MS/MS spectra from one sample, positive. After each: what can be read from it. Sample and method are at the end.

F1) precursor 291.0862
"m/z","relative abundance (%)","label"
"123.044","54","C7H7O2+"
"139.039","100","C7H7O3+"
"140.042","5",""
"147.044","22","C9H7O2+"
"161.060","7","C10H9O2+"
"165.055","10","C9H9O3+"
"179.070","5","C10H11O3+"
"207.065","14","C11H11O4+"
What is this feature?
[M+H]+, C15H14O6, Oc1cc(O)cc2c1CC(O)C(c1ccc(O)c(O)c1)O2, epicatechin [level 2] The isomer 3`,4,4`,5,7-Pentahydroxyflavan (Oc1cc(O)c2c(c1)OC(c1ccc(O)c(O)c1)CC2O) fits about as well. (Phenylpropanoids and polyketides / Flavonoids). Retention time: 1.3 min.

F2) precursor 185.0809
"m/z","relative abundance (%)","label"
"110.037","7",""
"125.060","51","C7H9O2+"
"139.039","4","C7H7O3+"
"153.055","100","C8H9O3+"
"154.063","36","C8H10O3+•"
"169.050","6",""
"170.057","8",""
"185.081","22","C9H13O4+ (precursor)"
Best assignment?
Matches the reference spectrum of 3,4,5-Trimethoxyphenol. Formula C9H12O4, ion [M+H]+, structure COc1cc(O)cc(OC)c1OC. Compound class: Benzenoids / Phenols. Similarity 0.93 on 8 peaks. Retention time: 1.4 min.

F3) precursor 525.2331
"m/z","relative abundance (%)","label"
"83.050","9","C5H7O+"
"85.029","4","C4H5O2+"
"95.086","4","C7H11+"
"109.029","5","C6H5O2+"
"109.101","6","C8H13+"
"119.086","12","C9H11+"
"127.039","7","C6H7O3+"
"133.101","19",""
"135.117","8",""
"137.096","11","C9H13O+"
"153.018","100","C7H5O4+"
"154.022","6",""
"171.028","9","C7H7O5+"
"175.148","26","C13H19+"
"297.060","4","C13H13O8+"
Best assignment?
[M+H]+ of C26H36O11; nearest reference CC1=C(CCC(C)OC2OC(COC(=O)c3cc(O)c(O)c(O)c3)C(O)C(O)C2O)C(C)(C)CC(=O)C1, or a close isomer. Ambiguous: CC1=CC(=O)CC(C)(C)C1CCC(C)OC1OC(COC(=O)c2cc(O)c(O)c(O)c2)C(O)C(O)C1O fits too. Retention time: 1.8 min.

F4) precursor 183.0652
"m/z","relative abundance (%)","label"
"53.039","3","C4H5+"
"95.050","79","C6H7O+"
"105.045","6",""
"123.044","100","C7H7O2+"
"124.048","4",""
"140.047","27","C7H8O3+•"
"155.070","19","C8H11O3+"
"183.065","3","C9H11O4+ (precursor)"
What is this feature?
Syringaldehyde, C9H10O4, [M+H]+, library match (level 2). SMILES c1(C=O)cc(OC)c(O)c(OC)c1 Isomers are not excluded. Class: Benzenoids > Phenols. Retention time: 2.0 min.

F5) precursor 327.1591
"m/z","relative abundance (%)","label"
"63.948","6",""
"103.055","8","C8H7+"
"105.070","4","C8H9+"
"107.050","3","C7H7O+ hydroxybenzyl"
"114.092","4",""
"121.065","7","C8H9O+"
"131.049","22","C9H7O+"
"133.065","40","C9H9O+"
"135.080","11","C9H11O+"
"137.060","100","C8H9O2+ (piece *Cc1ccc(O)c(OC)c1)"
"138.063","5",""
"145.065","8","C10H9O+"
"151.075","15","C9H11O2+"
"157.065","3","C11H9O+"
"163.075","70","C10H11O2+"
"164.078","4",""
"175.075","4","C11H11O2+"
"235.112","4","C17H15O+"
"263.107","5","C18H15O2+"
Annotation?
Putatively Secoisolariciresinol (C20H26O6, [M+H-2H2O]+): c1cc(CC(CO)C(CO)Cc2ccc(O)c(OC)c2)cc(OC)c1O. Belongs to Lignans, neolignans and related compounds / Dibenzylbutane lignans. Retention time: 2.1 min.

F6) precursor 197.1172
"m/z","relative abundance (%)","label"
"93.070","12","C7H9+"
"105.070","4","C8H9+"
"107.086","41","C8H11+"
"109.101","3","C8H13+"
"119.086","3","C9H11+"
"121.065","5","C8H9O+"
"133.101","39",""
"135.117","53",""
"136.120","4",""
"137.096","4","C9H13O+"
"151.112","6","C10H15O+"
"161.096","32","C11H13O+"
"179.107","100","C11H15O2+"
"180.110","8",""
"197.117","44","C11H17O3+ (precursor)"
Which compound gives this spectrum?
[M+H]+ of Loliolide (C11H16O3); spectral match. CC1(C)CC(O)CC2(C)OC(=O)C=C12. Compound class: Organoheterocyclic compounds / Benzofurans. Retention time: 2.2 min.

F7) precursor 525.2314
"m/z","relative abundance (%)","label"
"81.034","4","C5H5O+"
"85.029","4","C4H5O2+"
"95.086","6","C7H11+"
"97.029","4","C5H5O2+"
"107.086","3","C8H11+"
"109.029","5","C6H5O2+"
"109.101","12","C8H13+"
"111.080","8","C7H11O+"
"119.085","9","C9H11+"
"121.101","6",""
"123.080","8","C8H11O+"
"123.117","4","C9H15+"
"127.039","9","C6H7O3+"
"133.101","9",""
"135.117","15",""
"137.096","17","C9H13O+"
"149.132","4","C11H17+"
"151.148","5","C11H19+"
"153.018","100","C7H5O4+"
"154.021","3",""
"165.126","5",""
"171.028","12","C7H7O5+"
"175.148","31","C13H19+"
"193.158","24","C13H21O+"
"211.169","31",""
"297.059","3",""
Best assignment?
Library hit: CC1=C(CCC(C)OC2OC(COC(=O)c3cc(O)c(O)c(O)c3)C(O)C(O)C2O)C(C)(C)CC(=O)C1; C26H36O11; [M+H]+. Isomers are not excluded. Retention time: 2.6 min.

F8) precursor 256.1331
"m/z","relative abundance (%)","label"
"91.055","28","C7H7+ benzyl/tropylium"
"105.034","100","C7H5O+ benzoyl"
"106.037","5",""
"117.070","38","C9H9+"
"134.096","9","C9H12N+"
"134.956","8",""
"150.951","4",""
"178.946","3",""
"238.122","5","C16H16NO+"
Which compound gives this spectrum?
[M+H]+ of N-Benzoyl-L-phenylalaninol (C16H17NO2); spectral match. O=C(NC(CO)Cc1ccccc1)c1ccccc1 Regioisomers cannot be ruled out by MS2. (Benzenoids / Benzene and substituted derivatives). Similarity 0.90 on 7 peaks. Retention time: 3.2 min.

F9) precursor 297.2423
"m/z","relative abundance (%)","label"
"55.055","14","C4H7+"
"67.055","58","C5H7+"
"69.070","36","C5H9+"
"71.050","12","C4H7O+"
"79.055","18","C6H7+"
"81.070","94","C6H9+"
"83.086","17","C6H11+"
"85.065","9","C5H9O+"
"93.070","26","C7H9+"
"95.086","100","C7H11+"
"97.065","10","C6H9O+"
"97.101","18","C7H13+"
"107.086","27","C8H11+"
"109.101","57","C8H13+"
"119.086","13","C9H11+"
"121.101","34",""
"123.117","26","C9H15+"
"131.085","8","C10H11+"
"133.101","14",""
"135.117","29",""
"137.132","11","C10H17+"
"147.117","14",""
"149.132","13","C11H17+"
"161.132","12","C12H17+"
"173.132","9",""
"243.210","8",""
"261.221","19","C18H29O+"
"279.232","13","C18H31O2+"
Annotation?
FA 18:2;O, C18H32O3, [M+H]+ (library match). (fatty acid). Retention time: 3.4 min.

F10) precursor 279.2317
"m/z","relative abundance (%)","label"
"55.055","13","C4H7+"
"67.055","70","C5H7+"
"69.070","33","C5H9+"
"71.050","9","C4H7O+"
"79.055","17","C6H7+"
"81.070","100","C6H9+"
"83.086","15","C6H11+"
"93.070","28","C7H9+"
"95.086","99","C7H11+"
"97.065","11","C6H9O+"
"97.101","10","C7H13+"
"105.070","10","C8H9+"
"107.086","27","C8H11+"
"109.101","54","C8H13+"
"119.086","11","C9H11+"
"121.101","32",""
"123.117","25","C9H15+"
"131.085","8","C10H11+"
"133.101","13",""
"135.117","27",""
"137.132","10","C10H17+"
"145.101","9","C11H13+"
"147.117","13",""
"149.023","8",""
"149.132","12","C11H17+"
"161.132","12",""
"261.221","14","C18H29O+"
"279.232","10","C18H31O2+ (precursor)"
What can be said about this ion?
C18H32O3, seen as [M+H-H2O]+: FA 18:2;O. (fatty acid). Retention time: 3.4 min.

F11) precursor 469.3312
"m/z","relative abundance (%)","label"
"81.070","55","C6H9+"
"83.050","42","C5H7O+"
"93.070","36","C7H9+"
"95.086","69","C7H11+"
"105.070","38","C8H9+"
"107.086","89","C8H11+"
"109.101","62","C8H13+"
"119.086","94","C9H11+"
"121.101","96",""
"123.117","44","C9H15+"
"133.101","52",""
"135.117","53",""
"145.101","48","C11H13+"
"147.117","44",""
"149.132","35","C11H17+"
"159.117","49","C12H15+"
"161.132","86","C12H17+"
"163.148","55","C12H19+"
"173.132","68","C13H17+"
"175.148","52","C13H19+"
"177.164","69","C13H21+"
"187.148","49","C14H19+"
"189.164","100","C14H21+"
"199.148","49","C15H19+"
"201.164","53",""
"213.164","52",""
"215.179","37",""
"451.320","38","C30H43O3+"
Annotation?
[M+H]+ of C30H44O4; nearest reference CC1(C(=O)O)CCC2(C)CCC3(C)C(=C2C1)CC(=O)C1C2(C)CCC(=O)C(C)(C)C2CCC13C, or a close isomer. Retention time: 3.5 min.

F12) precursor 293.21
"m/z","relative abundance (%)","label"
"55.055","29","C4H7+"
"67.055","43","C5H7+"
"69.071","29","C5H9+"
"79.055","39","C6H7+"
"81.070","100","C6H9+"
"83.086","28","C6H11+"
"91.055","26","C7H7+"
"93.070","42","C7H9+"
"95.050","19","C6H7O+"
"95.086","49","C7H11+"
"97.101","27","C7H13+"
"105.070","32","C8H9+"
"107.086","48","C8H11+"
"109.065","57","C7H9O+"
"109.101","32","C8H13+"
"119.086","46","C9H11+"
"121.101","31",""
"123.081","20","C8H11O+"
"125.096","22","C8H13O+"
"131.085","25","C10H11+"
"133.101","37",""
"137.096","23","C9H13O+"
"145.101","23","C11H13+"
"147.117","27",""
"149.096","26","C10H13O+"
"151.112","17","C10H15O+"
"159.117","18","C12H15+"
"275.201","34","C18H27O2+"
Best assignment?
C18H30O4, seen as [M+H-H2O]+: FA 18:3;O2. The places of the oxygens and of any double bond are not determined. Compound class: fatty acid. Retention time: 3.6 min.

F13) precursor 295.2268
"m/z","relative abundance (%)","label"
"55.019","43",""
"55.055","47","C4H7+"
"67.055","87","C5H7+"
"69.070","67","C5H9+"
"71.086","73","C5H11+"
"79.055","62","C6H7+"
"81.070","94","C6H9+"
"83.086","60","C6H11+"
"91.055","52","C7H7+"
"93.070","92","C7H9+"
"95.086","100","C7H11+"
"97.065","37","C6H9O+"
"97.102","44","C7H13+"
"99.081","39","C6H11O+"
"105.070","37","C8H9+"
"107.086","69","C8H11+"
"109.101","67","C8H13+"
"111.081","68",""
"119.086","41","C9H11+"
"121.101","49",""
"123.081","45","C8H11O+"
"125.096","35","C8H13O+"
"133.101","46",""
"137.096","51","C9H13O+"
"147.117","42",""
"151.112","48","C10H15O+"
"165.127","44","C11H17O+"
"277.217","44","C18H29O2+"
What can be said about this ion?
[M+H]+ of FA 18:3;O, C18H30O3; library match, given at the level the spectrum supports. Compound class: fatty acid. Retention time: 3.6 min.

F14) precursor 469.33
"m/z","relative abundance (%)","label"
"81.070","31","C6H9+"
"93.070","27","C7H9+"
"95.086","49","C7H11+"
"107.086","49","C8H11+"
"109.101","53","C8H13+"
"119.086","74","C9H11+"
"121.101","66",""
"123.117","47","C9H15+"
"133.101","58",""
"135.117","44",""
"145.101","37","C11H13+"
"147.116","46",""
"149.132","27","C11H17+"
"159.117","37","C12H15+"
"161.132","100","C12H17+"
"173.132","41","C13H17+"
"175.148","47","C13H19+"
"177.164","32","C13H21+"
"179.143","45",""
"185.132","27",""
"187.148","51","C14H19+"
"189.164","73","C14H21+"
"199.148","37","C15H19+"
"201.163","47",""
"213.164","38",""
"215.179","29",""
"405.315","32",""
"451.322","34","C30H43O3+"
What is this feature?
[M+H]+ of C30H44O4; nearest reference CC1(C(=O)O)CCC2(C)CCC3(C)C(=C2C1)CC(=O)C1C2(C)CCC(=O)C(C)(C)C2CCC13C, or a close isomer. Retention time: 4.1 min.

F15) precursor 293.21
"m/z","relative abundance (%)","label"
"55.055","41","C4H7+"
"67.055","54","C5H7+"
"69.070","100","C5H9+"
"79.055","54","C6H7+"
"81.070","82","C6H9+"
"83.086","34","C6H11+"
"91.055","39","C7H7+"
"93.070","61","C7H9+"
"95.049","79","C6H7O+"
"95.086","53","C7H11+"
"97.101","40","C7H13+"
"105.070","44","C8H9+"
"107.086","61","C8H11+"
"109.065","25","C7H9O+"
"109.101","28","C8H13+"
"119.086","69","C9H11+"
"120.089","37",""
"121.101","35",""
"125.096","25","C8H13O+"
"131.086","46","C10H11+"
"133.101","38",""
"135.080","39","C9H11O+"
"145.101","39","C11H13+"
"147.080","34",""
"148.084","39",""
"151.112","32","C10H15O+"
"159.117","28","C12H15+"
"275.200","37","C18H27O2+"
Annotation?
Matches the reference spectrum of FA 18:3;O2: C18H30O4, ion [M+H-H2O]+. Belongs to fatty acid. Retention time: 4.1 min.

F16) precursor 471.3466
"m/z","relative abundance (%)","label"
"67.055","18","C5H7+"
"69.070","16","C5H9+"
"81.070","25","C6H9+"
"93.070","19","C7H9+"
"95.086","34","C7H11+"
"107.086","60","C8H11+"
"109.101","100","C8H13+"
"119.086","33","C9H11+"
"121.101","23",""
"123.081","26",""
"133.101","32",""
"135.117","42",""
"147.116","16",""
"149.096","32","C10H13O+"
"157.101","15","C12H13+"
"159.117","16","C12H15+"
"161.097","21","C11H13O+"
"161.132","47","C12H17+"
"173.132","23","C13H17+"
"175.112","24",""
"175.148","27","C13H19+"
"177.128","41",""
"179.143","57",""
"189.164","19","C14H21+"
"199.148","23",""
"217.158","62",""
"245.190","19",""
"319.226","35",""
Which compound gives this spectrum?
Formula C30H46O4, ion [M+H]+. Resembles enoxolone (CC1(C(=O)O)CCC2(C)CCC3(C)C(=CC(=O)C4C5(C)CCC(O)C(C)(C)C5CCC43C)C2C1) but not peak for peak; possibly an isomer. Alternative with the same formula: CC1(C(=O)O)CCC2(C)CCC3(C)C(=C2C1)CC(=O)C1C2(C)CCC(O)C(C)(C)C2CCC13C. (Prenol lipids). Retention time: 4.1 min.

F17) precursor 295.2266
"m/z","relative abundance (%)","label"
"55.055","37","C4H7+"
"57.071","21","C4H9+"
"67.055","100","C5H7+"
"69.070","59","C5H9+"
"71.086","28","C5H11+"
"79.055","52","C6H7+"
"81.070","95","C6H9+"
"83.050","26","C5H7O+"
"83.086","44","C6H11+"
"93.070","74","C7H9+"
"95.049","25","C6H7O+"
"95.086","83","C7H11+"
"97.065","21","C6H9O+"
"97.101","49","C7H13+"
"99.081","21","C6H11O+"
"105.070","22","C8H9+"
"107.086","64","C8H11+"
"109.101","55","C8H13+"
"119.086","36","C9H11+"
"121.101","51",""
"125.096","24","C8H13O+"
"133.101","33",""
"135.117","27",""
"137.096","39","C9H13O+"
"147.117","31",""
"151.112","23","C10H15O+"
"234.988","29",""
"277.215","34",""
Best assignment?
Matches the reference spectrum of FA 18:3;O: C18H30O3, ion [M+H]+. The places of the oxygens and of any double bond are not determined. (fatty acid). Retention time: 4.9 min.

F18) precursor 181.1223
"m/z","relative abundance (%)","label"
"55.055","3","C4H7+"
"67.055","2","C5H7+"
"69.070","3","C5H9+"
"79.055","2","C6H7+"
"81.070","4","C6H9+"
"83.050","2",""
"93.070","14","C7H9+"
"95.086","12","C7H11+"
"97.065","5","C6H9O+"
"107.086","14","C8H11+"
"109.102","3","C8H13+"
"111.044","2","C6H7O2+"
"111.081","8",""
"116.972","7",""
"121.065","2","C8H9O+"
"121.101","3",""
"125.060","50","C7H9O2+"
"126.063","2",""
"135.081","4",""
"135.117","19",""
"138.068","2",""
"139.075","3","C8H11O2+"
"145.101","10","C11H13+"
"152.952","2",""
"153.127","8","C10H17O+"
"157.011","2",""
"163.112","17","C11H15O+"
"181.122","100","C11H17O2+ (precursor)"
Identity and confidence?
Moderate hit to Dihydroactinidiolide, CC1(C)CCCC2(C)OC(=O)C=C12; C11H16O2 as [M+H]+. The formula is firmer than the structure. Compound class: Organoheterocyclic compounds / Benzofurans. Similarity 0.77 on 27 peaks. Retention time: 5.1 min.

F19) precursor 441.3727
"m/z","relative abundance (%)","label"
"57.071","13","C4H9+ (piece *C=C(C)C)"
"67.055","15","C5H7+"
"69.070","21","C5H9+ (piece *CC=C(C)C)"
"81.070","65","C6H9+"
"83.086","14","C6H11+ (piece *CCC=C(C)C)"
"93.070","20","C7H9+"
"95.086","100","C7H11+"
"105.070","17","C8H9+"
"107.086","35","C8H11+"
"109.101","43","C8H13+"
"119.086","19","C9H11+"
"121.101","31",""
"123.117","34","C9H15+"
"131.086","13","C10H11+"
"133.101","22",""
"135.117","34",""
"137.132","73",""
"145.101","23","C11H13+"
"147.117","25",""
"149.132","20","C11H17+"
"159.117","17","C12H15+"
"161.132","17","C12H17+"
"173.132","13","C13H17+"
"175.148","13","C13H19+"
"185.132","16",""
"187.148","16","C14H19+"
"199.148","14","C15H19+"
"201.163","15","C15H21+"
Which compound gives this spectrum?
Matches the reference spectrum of Protopanaxatriol. Formula C30H52O4, ion [M+H-2H2O]+, structure CC(C)=CCCC(C)(O)C1CCC2(C)C1C(O)CC1C3(C)CCC(O)C(C)(C)C3C(O)CC12C. Compound class: Lipids and lipid-like molecules > Prenol lipids. Retention time: 5.1 min.

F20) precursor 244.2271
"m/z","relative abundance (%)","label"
"57.071","16","C4H9+"
"62.061","100","C2H8NO+"
"71.086","10","C5H11+"
"81.070","4","C6H9+"
"85.102","7",""
"95.086","9","C7H11+"
"109.101","5","C8H13+"
"226.217","5","C14H28NO+"
"227.200","11","C14H27O2+"
What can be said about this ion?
Level 2: N-lauroylethanolamine | C14H29NO2 | [M+H]+ | CCCCCCCCCCCC(=O)NCCO Shorthand NAE 12:0. The spectrum does not place double bonds or branches. Class: Organonitrogen compounds. Retention time: 5.1 min.

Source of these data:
Organism or sample type: Euphorbiaceae
Instrument: Q-Exactive Plus
Preparation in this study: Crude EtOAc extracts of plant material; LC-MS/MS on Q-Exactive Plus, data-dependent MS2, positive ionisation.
Setting: New Caledonia
Material: plant crude extract
Extract: ethyl acetate
Method: Q-Exactive Plus, ddMS2, positive mode
Project: New Caledonian Euphorbiaceae part2
